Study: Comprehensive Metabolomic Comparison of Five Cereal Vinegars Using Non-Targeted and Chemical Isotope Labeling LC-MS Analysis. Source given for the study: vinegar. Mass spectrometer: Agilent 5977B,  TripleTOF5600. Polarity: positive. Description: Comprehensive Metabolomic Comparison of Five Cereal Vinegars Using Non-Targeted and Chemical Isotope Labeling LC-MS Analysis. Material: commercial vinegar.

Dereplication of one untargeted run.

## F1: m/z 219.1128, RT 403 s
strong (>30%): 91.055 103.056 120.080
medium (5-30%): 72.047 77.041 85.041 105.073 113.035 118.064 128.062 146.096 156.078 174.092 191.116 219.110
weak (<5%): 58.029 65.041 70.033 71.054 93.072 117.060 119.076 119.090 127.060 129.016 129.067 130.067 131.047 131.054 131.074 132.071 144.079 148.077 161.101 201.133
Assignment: Assigned ions: 146.096 C10H12N+, 120.080 C8H10N+, 113.035 C4H5N2O2+, 91.055 C7H7+. Likely formula C12H14N2O2 ([M+H]+, ion C12H15N2O2+). Class: Carboxylic acids and derivatives.
Candidates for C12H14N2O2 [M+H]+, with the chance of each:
0.45 Cyclo(L-Phe-Ala), CC1NC(=O)C(Cc2ccccc2)NC1=O
0.55 other

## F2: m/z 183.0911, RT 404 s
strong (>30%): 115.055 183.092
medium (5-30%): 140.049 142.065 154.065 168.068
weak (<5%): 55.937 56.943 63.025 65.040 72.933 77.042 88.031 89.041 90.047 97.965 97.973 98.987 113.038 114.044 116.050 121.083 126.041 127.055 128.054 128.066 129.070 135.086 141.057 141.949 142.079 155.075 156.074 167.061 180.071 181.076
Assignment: Peaks explained: 167.061 C11H7N2+, 154.065 C11H8N+, 142.065 C10H8N+, 140.049 C10H6N+, 116.050 C8H6N+, 115.055 C9H7+. Likely formula C12H10N2 ([M+H]+, ion C12H11N2+).

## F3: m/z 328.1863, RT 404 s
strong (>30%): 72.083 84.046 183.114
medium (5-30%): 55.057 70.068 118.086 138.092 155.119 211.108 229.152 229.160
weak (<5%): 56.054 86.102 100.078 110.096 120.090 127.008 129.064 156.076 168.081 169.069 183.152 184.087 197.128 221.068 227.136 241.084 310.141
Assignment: The ion is C15H26N3O5+. Another ion of the same compound would help confirm this.

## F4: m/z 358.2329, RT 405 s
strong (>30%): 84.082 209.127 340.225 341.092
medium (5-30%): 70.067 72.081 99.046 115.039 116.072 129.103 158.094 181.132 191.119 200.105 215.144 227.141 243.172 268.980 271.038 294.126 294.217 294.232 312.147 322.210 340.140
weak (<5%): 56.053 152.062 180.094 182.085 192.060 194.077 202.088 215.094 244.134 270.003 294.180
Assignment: Fragments: 340.225 C17H30N3O4+, 209.127 C11H17N2O2+, 84.082 C5H10N+. Likely formula C17H31N3O5 ([M+H]+, ion C17H32N3O5+).

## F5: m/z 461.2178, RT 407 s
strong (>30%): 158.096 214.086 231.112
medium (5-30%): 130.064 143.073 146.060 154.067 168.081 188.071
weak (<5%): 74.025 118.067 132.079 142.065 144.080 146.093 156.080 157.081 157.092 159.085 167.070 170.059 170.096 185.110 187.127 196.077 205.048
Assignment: Fragment formulas: 231.112 C13H15N2O2+, 214.086 C13H12NO2+, 158.096 C11H12N+. The ion is C26H29N4O4+.
